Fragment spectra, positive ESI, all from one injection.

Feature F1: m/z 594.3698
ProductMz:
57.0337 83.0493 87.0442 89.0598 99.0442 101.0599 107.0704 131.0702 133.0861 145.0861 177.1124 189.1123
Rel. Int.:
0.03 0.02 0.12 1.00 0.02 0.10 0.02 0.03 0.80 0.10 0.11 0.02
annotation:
- - [C4H7O2+] [C4H9O2+] - [C5H9O2+] - - [C6H13O3+] [C7H13O3+] [C8H17O4+] -
Result: Likely formula C25H52O14 ([M+NH4]+, ion C25H56NO14+). Likely class: Glycerolipids. Observed at 12.5 min.
Candidates for C25H52O14 [M+NH4]+, with the chance of each: OCCOCCOCCOCCOCCOCCOCC(O)COCCOCCOCCOCCOCCO (in silico) (0.07); OCCOCCOCCOCCOCCOCCOCCOCCOCCOCCOCCOCC(O)CO (in silico) (0.05); COC(O)COCCOCCOCCOCCOCCOCCOCCOCCOCCOCCOCCO (0.04); OCCOCCOCCOCCOCCOCCOCCOCC(O)COCCOCCOCCOCCO (in silico) (0.03); other (0.81)

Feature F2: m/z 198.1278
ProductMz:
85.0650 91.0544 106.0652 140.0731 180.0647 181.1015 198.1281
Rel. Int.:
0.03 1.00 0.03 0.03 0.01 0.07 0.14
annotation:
- [C7H7+] - - - [C14H13+] [C14H16N+ precursor]
Result: The ion is C14H16N+. Likely class: Benzene and substituted derivatives. Observed at 12.6 min.

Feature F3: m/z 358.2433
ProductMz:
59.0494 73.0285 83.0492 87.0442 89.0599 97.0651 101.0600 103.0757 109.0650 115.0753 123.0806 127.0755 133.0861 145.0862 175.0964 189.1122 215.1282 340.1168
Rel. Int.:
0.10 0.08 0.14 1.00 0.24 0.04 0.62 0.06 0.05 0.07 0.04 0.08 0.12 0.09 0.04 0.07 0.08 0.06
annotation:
[C3H7O+] [C3H5O2+] [C5H7O+] [C4H7O2+] [C4H9O2+] [C6H9O+] [C5H9O2+] [C5H11O2+] [C7H9O+] [C6H11O2+] [C8H11O+] [C7H11O2+] [C6H13O3+] [C7H13O3+] [C8H15O4+] [C9H17O4+] - -
Result: Likely formula C15H32O8 ([M+NH4]+, ion C15H36NO8+). Observed at 12.7 min.

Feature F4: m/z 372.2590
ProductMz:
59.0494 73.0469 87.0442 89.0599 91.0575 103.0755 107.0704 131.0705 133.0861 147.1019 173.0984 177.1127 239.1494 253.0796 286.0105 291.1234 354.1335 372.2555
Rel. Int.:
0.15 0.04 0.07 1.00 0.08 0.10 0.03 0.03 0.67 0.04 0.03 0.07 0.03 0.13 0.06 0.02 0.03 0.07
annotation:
[C3H7O+] - [C4H7O2+] [C4H9O2+] - [C5H11O2+] - - [C6H13O3+] - - [C8H17O4+] - - - - - [C16H38NO8+ precursor]
Result: Likely formula C16H34O8 ([M+NH4]+, ion C16H38NO8+). Likely class: Organooxygen compounds. Observed at 12.7 min.
Candidates for C16H34O8 [M+NH4]+, with the chance of each: COCCOCCOCCOCCOCCOCCOCCOC (0.08); CC(O)COC(C)COCCOCCOCCOCCOCCO (in silico) (0.06); OCCCOCCOCCOCCOCCOCCOCCCO (0.04); other (0.82)

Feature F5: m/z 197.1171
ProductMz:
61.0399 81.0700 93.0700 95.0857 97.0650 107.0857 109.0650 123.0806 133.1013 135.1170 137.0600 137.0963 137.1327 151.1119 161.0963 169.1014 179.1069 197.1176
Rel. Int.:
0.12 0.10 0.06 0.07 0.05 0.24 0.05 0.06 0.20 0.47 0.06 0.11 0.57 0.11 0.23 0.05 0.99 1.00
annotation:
- [C6H9+] [C7H9+] [C7H11+] - [C8H11+] [C7H9O+] [C8H11O+] [C10H13+] [C10H15+] [C8H9O2+] [C9H13O+] - [C10H15O+] [C11H13O+] - [C11H15O2+] [C11H17O3+ precursor]
Result: [M+H]+ of C11H16O3. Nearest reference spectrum Loliolide, CC1(C)CC(O)CC2(C)OC(=O)C=C12; the fit is partial, so an isomer is as likely. Belongs to Organoheterocyclic compounds / Benzofurans. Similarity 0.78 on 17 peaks. Observed at 12.8 min.

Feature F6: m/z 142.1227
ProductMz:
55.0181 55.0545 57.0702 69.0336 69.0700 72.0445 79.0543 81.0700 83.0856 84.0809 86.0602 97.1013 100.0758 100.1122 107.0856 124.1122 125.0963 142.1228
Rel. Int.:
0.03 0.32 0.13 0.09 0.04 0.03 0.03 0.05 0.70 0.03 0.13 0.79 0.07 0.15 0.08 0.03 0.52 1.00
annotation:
[C3H3O+] [C4H7+] [C4H9+] [C4H5O+] [C5H9+] - - [C6H9+] [C6H11+] - [C4H8NO+] [C7H13+] [C5H10NO+] [C6H14N+] [C8H11+] [C8H14N+] [C8H13O+] [C8H16NO+ precursor]
Result: The ion is C8H16NO+. Observed at 12.9 min.

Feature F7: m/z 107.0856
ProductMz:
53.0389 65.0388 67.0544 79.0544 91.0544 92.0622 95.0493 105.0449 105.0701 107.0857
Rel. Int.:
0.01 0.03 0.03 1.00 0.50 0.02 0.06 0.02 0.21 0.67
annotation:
- - - [C6H7+] [C7H7+] - - - - [C8H11+ precursor]
Result: The ion is C8H11+. Observed at 12.9 min.

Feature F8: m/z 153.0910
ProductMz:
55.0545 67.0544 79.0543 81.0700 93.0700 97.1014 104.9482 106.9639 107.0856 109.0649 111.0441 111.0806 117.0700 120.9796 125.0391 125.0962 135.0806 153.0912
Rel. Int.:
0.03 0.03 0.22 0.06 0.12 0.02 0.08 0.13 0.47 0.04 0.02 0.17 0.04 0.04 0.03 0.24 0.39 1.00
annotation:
[C4H7+] [C5H7+] [C6H7+] [C6H9+] [C7H9+] [C7H13+] - - [C8H11+] [C7H9O+] [C6H7O2+] [C7H11O+] [C9H9+] - - [C8H13O+] [C9H11O+] [C9H13O2+ precursor]
Result: The ion is C9H13O2+. Possibly formed in the source. Observed at 12.9 min.

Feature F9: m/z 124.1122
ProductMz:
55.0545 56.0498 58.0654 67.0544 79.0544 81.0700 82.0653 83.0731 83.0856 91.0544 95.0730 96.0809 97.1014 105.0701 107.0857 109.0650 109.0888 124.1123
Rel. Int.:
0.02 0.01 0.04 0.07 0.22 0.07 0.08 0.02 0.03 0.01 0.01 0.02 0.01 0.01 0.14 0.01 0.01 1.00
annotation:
[C4H7+] [C3H6N+] [C3H8N+] [C5H7+] [C6H7+] [C6H9+] [C5H8N+] - [C6H11+] - - [C6H10N+] - - [C8H11+] - - [C8H14N+ precursor]
Result: The ion is C8H14N+. Possibly formed in the source. Observed at 12.9 min.

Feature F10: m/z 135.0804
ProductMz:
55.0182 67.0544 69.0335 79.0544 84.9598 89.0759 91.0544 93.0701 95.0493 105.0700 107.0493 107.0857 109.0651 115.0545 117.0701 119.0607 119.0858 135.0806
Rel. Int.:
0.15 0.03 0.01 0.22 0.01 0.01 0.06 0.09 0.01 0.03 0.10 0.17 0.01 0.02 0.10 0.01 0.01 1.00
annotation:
[C3H3O+] [C5H7+] - [C6H7+] - - [C7H7+] [C7H9+] [C6H7O+] [C8H9+] [C7H7O+] [C8H11+] [C7H9O+] - [C9H9+] - - [C9H11O+ precursor]
Result: The ion is C9H11O+. Co-elutes with F8, which gives this ion as a fragment: possibly formed in the source. Observed at 12.9 min.

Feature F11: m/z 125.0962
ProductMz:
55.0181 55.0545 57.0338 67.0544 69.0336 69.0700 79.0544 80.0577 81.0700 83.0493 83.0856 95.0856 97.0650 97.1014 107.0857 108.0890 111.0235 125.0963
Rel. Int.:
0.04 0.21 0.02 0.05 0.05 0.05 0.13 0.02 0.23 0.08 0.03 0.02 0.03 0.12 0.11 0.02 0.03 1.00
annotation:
[C3H3O+] [C4H7+] [C3H5O+] [C5H7+] [C4H5O+] [C5H9+] [C6H7+] - [C6H9+] [C5H7O+] [C6H11+] [C7H11+] [C6H9O+] [C7H13+] [C8H11+] - - [C8H13O+ precursor]
Result: The ion is C8H13O+. Observed at 12.9 min.

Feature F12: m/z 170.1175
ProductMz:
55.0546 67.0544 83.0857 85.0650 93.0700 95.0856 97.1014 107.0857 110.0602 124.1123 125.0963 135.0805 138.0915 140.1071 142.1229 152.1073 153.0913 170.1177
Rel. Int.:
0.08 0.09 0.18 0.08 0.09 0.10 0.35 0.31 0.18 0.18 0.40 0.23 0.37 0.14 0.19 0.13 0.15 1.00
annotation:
[C4H7+] [C5H7+] [C6H11+] [C5H9O+] [C7H9+] [C7H11+] [C7H13+] [C8H11+] [C6H8NO+] [C8H14N+] [C8H13O+] [C9H11O+] [C8H12NO+] [C8H14NO+] [C8H16NO+] [C9H14NO+] [C9H13O2+] [C9H16NO2+ precursor]
Result: The ion is C9H16NO2+. Observed at 13.0 min.

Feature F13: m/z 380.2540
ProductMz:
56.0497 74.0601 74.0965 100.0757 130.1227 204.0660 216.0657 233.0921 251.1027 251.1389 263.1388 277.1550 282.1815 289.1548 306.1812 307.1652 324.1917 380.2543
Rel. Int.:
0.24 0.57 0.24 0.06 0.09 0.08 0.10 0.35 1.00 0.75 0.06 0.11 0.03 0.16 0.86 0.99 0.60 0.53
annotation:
[C3H6N+] [C3H8NO+] [C4H12N+] [C5H10NO+ (*C(=O)N(CC)CC)] [C7H16NO+ (*CC(O)CNC(C)(C)C)] [C11H10NO3+] - - [C12H15N2O4+] [C13H19N2O3+ (*Oc1ccc(NC(=O)N(CC)CC)cc1C(C)=O)] [C14H19N2O3+ (*COc1ccc(NC(=O)N(CC)CC)cc1C(C)=O)] [C15H21N2O3+] [C14H24N3O3+] - [C16H24N3O3+] [C16H23N2O4+] [C16H26N3O4+ (*NCC(O)COc1ccc(NC(=O)N(CC)CC)cc1C(C)=O)] [C20H34N3O4+ precursor]
Result: Level 2: Celiprolol | C20H33N3O4 | [M+H]+ | CCN(CC)C(=O)Nc1ccc(OCC(O)CNC(C)(C)C)c(C(C)=O)c1. Class: Organooxygen compounds. Observed at 13.0 min.

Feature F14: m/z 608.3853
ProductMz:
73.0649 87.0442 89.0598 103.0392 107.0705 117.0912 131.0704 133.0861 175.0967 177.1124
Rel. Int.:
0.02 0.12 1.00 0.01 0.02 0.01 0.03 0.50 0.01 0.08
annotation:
[C4H9O+] [C4H7O2+] [C4H9O2+] - - [C6H13O2+] - [C6H13O3+] - [C8H17O4+]
Result: C26H54O14, [M+NH4]+: HO-PEG13-OH or an isomer (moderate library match). OCCOCCOCCOCCOCCOCCOCCOCCOCCOCCOCCOCCOCCO. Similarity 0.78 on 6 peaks. Observed at 13.0 min.

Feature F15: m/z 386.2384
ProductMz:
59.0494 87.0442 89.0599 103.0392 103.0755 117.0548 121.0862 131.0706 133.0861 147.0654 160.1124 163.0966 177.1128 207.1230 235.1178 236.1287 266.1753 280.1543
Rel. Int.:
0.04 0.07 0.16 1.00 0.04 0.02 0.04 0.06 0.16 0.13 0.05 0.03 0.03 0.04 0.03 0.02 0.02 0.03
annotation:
[C3H7O+] [C4H7O2+] [C4H9O2+] [C4H7O3+] - - - [C6H11O3+] [C6H13O3+] [C6H11O4+] [C11H14N+] - - [C9H19O5+] - - - -
Result: Likely formula C16H32O9 ([M+NH4]+, ion C16H36NO9+). Observed at 13.1 min.

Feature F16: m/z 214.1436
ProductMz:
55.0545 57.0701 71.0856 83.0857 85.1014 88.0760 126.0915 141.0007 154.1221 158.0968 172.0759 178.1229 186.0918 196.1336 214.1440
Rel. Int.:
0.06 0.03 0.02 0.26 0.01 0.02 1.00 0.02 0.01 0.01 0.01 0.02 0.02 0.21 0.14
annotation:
[C4H7+] - - [C6H11+] - - [C7H12NO+] - - - - - - [C11H18NO2+] [C11H20NO3+ precursor]
Result: The ion is C11H20NO3+. Observed at 13.1 min.

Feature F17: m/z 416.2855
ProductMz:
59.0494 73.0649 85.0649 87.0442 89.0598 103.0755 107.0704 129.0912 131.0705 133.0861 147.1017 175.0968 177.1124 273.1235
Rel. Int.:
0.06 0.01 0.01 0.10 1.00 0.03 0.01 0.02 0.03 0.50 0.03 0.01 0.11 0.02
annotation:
[C3H7O+] - - [C4H7O2+] [C4H9O2+] - - - - [C6H13O3+] - - [C8H17O4+] -
Result: Likely formula C18H38O9 ([M+NH4]+, ion C18H42NO9+). Likely class: Organooxygen compounds. Observed at 13.2 min.
Candidates for C18H38O9 [M+NH4]+, with the chance of each: CC(O)COC(C)COCCOCCOCCOCCOCCOCCO (in silico) (0.13); COCCOCCOCCOCCOCCOCCOCCOCCCO (0.05); COCCOCCOCCOCCOCCOCCOCCOCCOC (0.05); CC(CO)OCC(C)OCCOCCOCCOCCOCCOCCO (in silico) (0.03); other (0.74)

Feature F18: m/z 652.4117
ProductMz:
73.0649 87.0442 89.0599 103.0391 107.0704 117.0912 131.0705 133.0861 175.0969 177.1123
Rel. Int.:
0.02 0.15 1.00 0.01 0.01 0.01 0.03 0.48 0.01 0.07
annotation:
[C4H9O+] [C4H7O2+] [C4H9O2+] - - [C6H13O2+] [C6H11O3+] [C6H13O3+] [C8H15O4+] [C8H17O4+]
Result: C28H58O15, [M+NH4]+: HO-PEG14-OH or an isomer (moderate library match). OCCOCCOCCOCCOCCOCCOCCOCCOCCOCCOCCOCCOCCOCCO. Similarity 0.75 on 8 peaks. Observed at 13.2 min.

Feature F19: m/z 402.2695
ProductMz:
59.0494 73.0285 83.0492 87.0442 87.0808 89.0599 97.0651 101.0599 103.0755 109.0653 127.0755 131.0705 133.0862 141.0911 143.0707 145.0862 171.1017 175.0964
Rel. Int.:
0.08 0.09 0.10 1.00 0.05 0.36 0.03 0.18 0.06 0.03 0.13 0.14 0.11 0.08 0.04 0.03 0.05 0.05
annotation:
[C3H7O+] [C3H5O2+] [C5H7O+] [C4H7O2+] [C5H11O+] [C4H9O2+] - [C5H9O2+] [C5H11O2+] - [C7H11O2+] [C6H11O3+] [C6H13O3+] [C8H13O2+] [C7H11O3+] - [C9H15O3+] [C8H15O4+]
Result: Likely formula C17H36O9 ([M+NH4]+, ion C17H40NO9+). Observed at 13.2 min.

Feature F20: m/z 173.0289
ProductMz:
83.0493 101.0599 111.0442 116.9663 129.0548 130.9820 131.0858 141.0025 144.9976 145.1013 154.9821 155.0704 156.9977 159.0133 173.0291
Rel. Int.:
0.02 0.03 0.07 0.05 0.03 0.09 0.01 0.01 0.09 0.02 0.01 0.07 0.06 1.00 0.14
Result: Unassigned. Observed at 13.3 min.

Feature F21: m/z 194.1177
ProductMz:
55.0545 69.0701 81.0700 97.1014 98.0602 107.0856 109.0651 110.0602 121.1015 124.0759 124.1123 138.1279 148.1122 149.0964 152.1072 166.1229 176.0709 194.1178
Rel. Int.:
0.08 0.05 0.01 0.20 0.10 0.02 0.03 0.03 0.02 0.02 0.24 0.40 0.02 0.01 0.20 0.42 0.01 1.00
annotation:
[C4H7+] [C5H9+] - [C7H13+] [C5H8NO+] [C8H11+] [C7H9O+] [C6H8NO+] [C9H13+] [C7H10NO+] [C8H14N+] [C9H16N+] [C10H14N+] - [C9H14NO+] [C10H16NO+] - [C11H16NO2+ precursor]
Result: The ion is C11H16NO2+. Observed at 13.3 min.

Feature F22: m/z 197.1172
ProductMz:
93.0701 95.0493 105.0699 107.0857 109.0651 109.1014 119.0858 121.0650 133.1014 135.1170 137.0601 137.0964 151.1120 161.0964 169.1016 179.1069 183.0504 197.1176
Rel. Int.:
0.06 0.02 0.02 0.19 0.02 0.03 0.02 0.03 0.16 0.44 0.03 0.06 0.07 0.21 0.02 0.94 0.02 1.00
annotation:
[C7H9+] [C6H7O+] [C8H9+] [C8H11+] [C7H9O+] [C8H13+] [C9H11+] [C8H9O+] [C10H13+] [C10H15+] [C8H9O2+] [C9H13O+] [C10H15O+] [C11H13O+] - [C11H15O2+] - [C11H17O3+ precursor]
Result: [M+H]+, C11H16O3, OC1CC(C)(C)C2=CC(=O)OC2(C)C1, Loliolide [level 2]. (Benzofurans). Observed at 13.4 min.

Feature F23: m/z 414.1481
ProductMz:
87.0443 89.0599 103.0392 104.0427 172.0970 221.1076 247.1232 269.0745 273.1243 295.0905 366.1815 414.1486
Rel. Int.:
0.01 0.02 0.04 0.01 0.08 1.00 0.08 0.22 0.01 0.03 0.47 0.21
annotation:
- - [C4H7O3+] - [C8H14NO3+] [C15H13N2+] [C17H15N2+] [C15H13N2OS+] - - [C21H24N3O3+] [C21H24N3O4S+ precursor]
Result: Likely formula C21H23N3O4S ([M+H]+, ion C21H24N3O4S+). Likely class: Benzothiazepines. Observed at 13.4 min.
Candidates for C21H23N3O4S [M+H]+, with the chance of each: O=C(O)COCCN1CCN(C2=Nc3ccccc3S(=O)c3ccccc32)CC1 (in silico) (0.20); other (0.80)

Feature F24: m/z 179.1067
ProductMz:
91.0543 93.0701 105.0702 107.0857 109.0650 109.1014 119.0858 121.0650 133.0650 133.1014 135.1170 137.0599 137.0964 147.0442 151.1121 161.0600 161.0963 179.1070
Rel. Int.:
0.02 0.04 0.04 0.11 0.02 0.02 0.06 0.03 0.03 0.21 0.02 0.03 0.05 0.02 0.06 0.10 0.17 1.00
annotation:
[C7H7+] [C7H9+] [C8H9+] [C8H11+] [C7H9O+] [C8H13+] [C9H11+] [C8H9O+] [C9H9O+] [C10H13+] [C10H15+] [C8H9O2+] [C9H13O+] - [C10H15O+] - [C11H13O+] [C11H15O2+ precursor]
Result: The ion is C11H15O2+. Observed at 13.4 min.

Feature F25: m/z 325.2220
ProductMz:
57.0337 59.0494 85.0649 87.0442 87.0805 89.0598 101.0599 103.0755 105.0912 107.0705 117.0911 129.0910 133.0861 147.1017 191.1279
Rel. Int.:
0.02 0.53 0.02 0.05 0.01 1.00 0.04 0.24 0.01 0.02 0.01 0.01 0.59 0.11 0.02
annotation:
- [C3H7O+] - [C4H7O2+] - [C4H9O2+] [C5H9O2+] [C5H11O2+] - - - - [C6H13O3+] [C7H15O3+] -
Result: Likely formula C15H32O7 ([M+H]+, ion C15H33O7+). Likely class: Organooxygen compounds. Observed at 13.5 min.
Candidates for C15H32O7 [M+H]+, with the chance of each: OCCCOCCCOCCCOCCOCCOCCO (in silico) (0.06); CCOCCOCCOCCOCCOCCOCCOC (0.05); COCCOCCCOCCOCCOCCOCCOC (in silico) (0.03); other (0.86)

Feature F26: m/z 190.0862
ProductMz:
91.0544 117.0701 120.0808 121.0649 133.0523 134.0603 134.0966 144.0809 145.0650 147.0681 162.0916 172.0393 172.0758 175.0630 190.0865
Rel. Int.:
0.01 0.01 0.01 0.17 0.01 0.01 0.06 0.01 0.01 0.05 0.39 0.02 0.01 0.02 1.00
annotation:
- - - [C8H9O+] - - [C9H12N+] - - [C9H9NO+•] [C10H12NO+] - - - [C11H12NO2+ precursor]
Result: The ion is C11H12NO2+. Observed at 13.5 min.

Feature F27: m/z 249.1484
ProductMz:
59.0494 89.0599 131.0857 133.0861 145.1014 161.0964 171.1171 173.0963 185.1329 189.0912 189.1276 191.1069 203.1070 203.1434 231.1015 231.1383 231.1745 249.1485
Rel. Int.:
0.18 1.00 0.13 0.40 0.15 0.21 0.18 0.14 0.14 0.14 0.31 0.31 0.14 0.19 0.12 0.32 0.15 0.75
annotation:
[C3H7O+] - [C10H11+] - [C11H13+] [C11H13O+] [C13H15+] [C12H13O+] [C14H17+] [C12H13O2+] [C13H17O+] [C12H15O2+] [C13H15O2+] [C14H19O+] - [C15H19O2+] - [C15H21O3+ precursor]
Result: The ion is C15H21O3+. Observed at 13.6 min.

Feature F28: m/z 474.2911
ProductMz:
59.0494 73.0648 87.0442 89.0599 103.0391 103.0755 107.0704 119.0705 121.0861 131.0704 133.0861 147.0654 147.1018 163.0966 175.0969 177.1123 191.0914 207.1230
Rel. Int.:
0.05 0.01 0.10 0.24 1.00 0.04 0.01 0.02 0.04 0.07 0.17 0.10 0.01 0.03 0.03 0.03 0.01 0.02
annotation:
[C3H7O+] - [C4H7O2+] [C4H9O2+] [C4H7O3+] [C5H11O2+] - - - [C6H11O3+] [C6H13O3+] [C6H11O4+] - - - - - -
Result: Likely formula C20H40O11 ([M+NH4]+, ion C20H44NO11+). Observed at 13.6 min.
Candidates for C20H40O11 [M+NH4]+, with the chance of each: CCOC(=O)COCCOCCOCCOCCOCCOCCOCCOCCO (in silico) (0.19); other (0.81)

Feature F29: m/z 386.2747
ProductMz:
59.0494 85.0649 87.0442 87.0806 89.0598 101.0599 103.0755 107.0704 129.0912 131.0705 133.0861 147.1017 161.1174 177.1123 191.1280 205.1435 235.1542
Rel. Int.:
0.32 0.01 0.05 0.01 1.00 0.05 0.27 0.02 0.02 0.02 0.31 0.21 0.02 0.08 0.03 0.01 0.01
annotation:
[C3H7O+] - [C4H7O2+] - [C4H9O2+] [C5H9O2+] [C5H11O2+] - - - [C6H13O3+] [C7H15O3+] - [C8H17O4+] - - -
Result: Likely formula C17H36O8 ([M+NH4]+, ion C17H40NO8+). Likely class: Organooxygen compounds. Observed at 13.7 min.

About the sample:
Mass spectrometer: Q Exactive HF
Method: LC-HRMS Q Exactive HF, positive mode
Material: river surface water
Setting: river, Luxembourg monitoring
Extract: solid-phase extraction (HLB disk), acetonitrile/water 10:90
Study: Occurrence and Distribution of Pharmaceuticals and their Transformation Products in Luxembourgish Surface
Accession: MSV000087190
